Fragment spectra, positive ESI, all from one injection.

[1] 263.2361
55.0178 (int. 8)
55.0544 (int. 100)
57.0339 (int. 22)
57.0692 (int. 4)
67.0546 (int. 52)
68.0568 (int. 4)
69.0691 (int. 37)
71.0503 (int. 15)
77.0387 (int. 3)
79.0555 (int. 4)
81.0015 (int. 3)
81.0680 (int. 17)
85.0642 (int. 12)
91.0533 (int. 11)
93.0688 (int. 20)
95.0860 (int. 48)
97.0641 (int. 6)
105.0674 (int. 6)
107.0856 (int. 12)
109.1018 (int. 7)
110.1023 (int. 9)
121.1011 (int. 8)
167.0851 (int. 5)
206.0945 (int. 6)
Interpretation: Ion formula C18H31O+; adduct and structure open. Likely class: Fatty Acyls. Eluted at 12.9 min.
Annotated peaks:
- 121.1011 C9H13+ (C9H18O lost)
- 109.1018 C8H13+ (C10H18O lost)
- 107.0856 C8H11+ (C10H20O lost)
- 97.0641 C6H9O+ (C12H22 lost)
- 95.0860 C7H11+ (C11H20O lost)
- 93.0688 C7H9+ (C11H22O lost)
- 91.0533 C7H7+ (C11H24O lost)
- 85.0642 C5H9O+ (C13H22 lost)
- 69.0691 C5H9+ (C13H22O lost)
- 67.0546 C5H7+ (C13H24O lost)
- 57.0339 C3H5O+
- 55.0544 C4H7+
- 55.0178 C3H3O+

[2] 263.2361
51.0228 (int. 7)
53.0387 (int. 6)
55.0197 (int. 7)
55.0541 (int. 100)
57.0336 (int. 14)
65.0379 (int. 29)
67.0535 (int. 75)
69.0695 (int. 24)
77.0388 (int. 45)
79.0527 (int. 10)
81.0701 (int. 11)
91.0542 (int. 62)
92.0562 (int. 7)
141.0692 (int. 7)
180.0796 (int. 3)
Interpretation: Ion C18H31O+, likely [M+H]+ of C18H30O; structure open. Eluted at 13.0 min.
Annotated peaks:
- 91.0542 C7H7+ (C11H24O lost)
- 81.0701 C6H9+ (C12H22O lost)
- 77.0388 C6H5+ (C12H26O lost)
- 69.0695 C5H9+ (C13H22O lost)
- 67.0535 C5H7+ (C13H24O lost)
- 65.0379 C5H5+ (C13H26O lost)
- 57.0336 C3H5O+
- 55.0541 C4H7+
- 53.0387 C4H5+
- 51.0228 C4H3+

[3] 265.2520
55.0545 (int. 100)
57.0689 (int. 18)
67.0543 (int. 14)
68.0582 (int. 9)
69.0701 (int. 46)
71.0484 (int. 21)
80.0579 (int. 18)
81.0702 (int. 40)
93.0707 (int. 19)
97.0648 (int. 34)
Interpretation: Ion formula C18H33O+; adduct and structure open. Eluted at 13.0 min.
Candidates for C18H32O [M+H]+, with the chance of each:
- CCCCCCCCCCCC=CCC=CC=CO (in silico) (0.06)
- octadeca-3,5-dien-2-one, CCCCCCCCCCCCC=CC=CC(C)=O (0.05)
- 6,10,14-trimethylpentadeca-5,7-dien-4-one, CCCC(=O)C=C(C)C=CCC(C)CCCC(C)C (0.04)
- something else (0.85)
Annotated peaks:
- 97.0648 C6H9O+ (C12H24 lost)
- 93.0707 C7H9+ (C11H24O lost)
- 81.0702 C6H9+ (C12H24O lost)
- 71.0484 C4H7O+ (C14H26 lost)
- 69.0701 C5H9+ (C13H24O lost)
- 67.0543 C5H7+ (C13H26O lost)
- 57.0689 C4H9+
- 55.0545 C4H7+

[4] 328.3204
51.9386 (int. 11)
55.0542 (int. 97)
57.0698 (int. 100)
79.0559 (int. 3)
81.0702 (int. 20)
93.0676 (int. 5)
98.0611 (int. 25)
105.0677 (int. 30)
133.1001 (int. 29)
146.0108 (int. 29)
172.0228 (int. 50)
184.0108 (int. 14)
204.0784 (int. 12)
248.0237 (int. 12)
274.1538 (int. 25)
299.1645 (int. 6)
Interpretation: Ion formula C20H42NO2+; adduct and structure open. Eluted at 13.0 min.
Candidates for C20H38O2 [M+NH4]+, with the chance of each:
- oleyl acetate, CCCCCCCCC=CCCCCCCCCOC(C)=O (0.29)
- Vaccenyl acetate, CCCCCCC=CCCCCCCCCCCOC(C)=O (0.07)
- [(Z)-octadec-8-enyl] acetate, CCCCCCCCCC=CCCCCCCCOC(C)=O (0.07)
- [(E)-octadec-6-enyl] acetate, CCCCCCCCCCCC=CCCCCCOC(C)=O (0.05)
- something else (0.52)
Annotated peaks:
- 133.1001 C10H13+ (C10H29NO2 lost)
- 81.0702 C6H9+
- 57.0698 C4H9+
- 55.0542 C4H7+

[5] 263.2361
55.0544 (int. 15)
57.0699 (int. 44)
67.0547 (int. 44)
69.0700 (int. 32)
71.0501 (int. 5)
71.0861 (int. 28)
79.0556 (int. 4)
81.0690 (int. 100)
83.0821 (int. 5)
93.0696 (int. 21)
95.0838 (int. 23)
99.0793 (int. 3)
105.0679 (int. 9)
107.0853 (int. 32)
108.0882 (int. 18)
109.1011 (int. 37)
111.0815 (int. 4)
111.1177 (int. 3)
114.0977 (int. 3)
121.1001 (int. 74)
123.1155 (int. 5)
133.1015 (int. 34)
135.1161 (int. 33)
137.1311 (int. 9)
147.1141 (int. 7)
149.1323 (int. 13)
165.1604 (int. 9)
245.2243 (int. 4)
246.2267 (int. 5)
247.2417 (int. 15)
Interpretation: Ion formula C18H31O+; adduct and structure open. Eluted at 13.0 min.
Annotated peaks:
- 149.1323 C11H17+ (C7H14O lost)
- 135.1161 C10H15+ (C8H16O lost)
- 133.1015 C10H13+ (C8H18O lost)
- 121.1001 C9H13+ (C9H18O lost)
- 109.1011 C8H13+ (C10H18O lost)
- 107.0853 C8H11+ (C10H20O lost)
- 93.0696 C7H9+ (C11H22O lost)
- 81.0690 C6H9+ (C12H22O lost)
- 71.0861 C5H11+ (C13H20O lost)
- 69.0700 C5H9+ (C13H22O lost)
- 67.0547 C5H7+ (C13H24O lost)
- 57.0699 C4H9+
- 55.0544 C4H7+

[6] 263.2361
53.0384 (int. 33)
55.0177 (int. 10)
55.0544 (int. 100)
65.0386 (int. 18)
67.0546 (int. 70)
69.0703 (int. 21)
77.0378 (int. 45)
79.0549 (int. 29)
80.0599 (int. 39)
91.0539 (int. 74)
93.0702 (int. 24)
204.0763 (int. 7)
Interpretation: Ion C18H31O+, likely [M+H]+ of C18H30O; structure open. Eluted at 13.1 min.
Annotated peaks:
- 93.0702 C7H9+ (C11H22O lost)
- 91.0539 C7H7+ (C11H24O lost)
- 79.0549 C6H7+ (C12H24O lost)
- 77.0378 C6H5+ (C12H26O lost)
- 69.0703 C5H9+ (C13H22O lost)
- 67.0546 C5H7+ (C13H24O lost)
- 65.0386 C5H5+ (C13H26O lost)
- 55.0544 C4H7+
- 55.0177 C3H3O+
- 53.0384 C4H5+

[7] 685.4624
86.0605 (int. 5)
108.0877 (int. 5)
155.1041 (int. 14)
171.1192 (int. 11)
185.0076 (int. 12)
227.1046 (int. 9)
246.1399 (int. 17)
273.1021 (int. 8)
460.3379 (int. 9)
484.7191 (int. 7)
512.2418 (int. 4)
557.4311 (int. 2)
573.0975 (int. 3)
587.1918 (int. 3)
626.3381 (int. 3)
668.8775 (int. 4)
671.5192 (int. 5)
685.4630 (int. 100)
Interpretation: No confident match or formula. Eluted at 13.2 min.

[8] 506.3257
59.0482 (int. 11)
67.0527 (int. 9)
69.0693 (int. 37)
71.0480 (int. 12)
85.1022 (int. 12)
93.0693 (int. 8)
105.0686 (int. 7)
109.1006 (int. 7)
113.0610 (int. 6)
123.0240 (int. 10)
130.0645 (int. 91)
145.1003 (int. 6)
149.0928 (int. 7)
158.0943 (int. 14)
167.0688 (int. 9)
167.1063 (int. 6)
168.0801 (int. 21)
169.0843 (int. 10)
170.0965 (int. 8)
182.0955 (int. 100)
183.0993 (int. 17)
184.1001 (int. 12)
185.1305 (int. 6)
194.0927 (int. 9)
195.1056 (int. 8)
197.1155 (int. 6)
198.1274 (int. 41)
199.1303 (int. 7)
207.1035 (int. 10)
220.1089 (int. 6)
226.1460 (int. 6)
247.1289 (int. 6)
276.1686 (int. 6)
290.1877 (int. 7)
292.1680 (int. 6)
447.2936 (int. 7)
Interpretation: Ion C32H44NO4+, likely [M+H]+ of C32H43NO4; structure open. Eluted at 13.2 min.
Annotated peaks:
- 292.1680 C20H22NO+
- 198.1274 C14H16N+
- 182.0955 C13H12N+
- 170.0965 C12H12N+
- 168.0801 C12H10N+
- 167.1063 C10H15O2+
- 145.1003 C11H13+
- 130.0645 C9H8N+
- 109.1006 C8H13+
- 93.0693 C7H9+
- 69.0693 C5H9+
- 59.0482 C3H7O+

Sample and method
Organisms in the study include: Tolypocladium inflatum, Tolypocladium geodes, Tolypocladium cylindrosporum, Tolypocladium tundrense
Acquired on: 6545 Q-TOF LC/MS
Preparation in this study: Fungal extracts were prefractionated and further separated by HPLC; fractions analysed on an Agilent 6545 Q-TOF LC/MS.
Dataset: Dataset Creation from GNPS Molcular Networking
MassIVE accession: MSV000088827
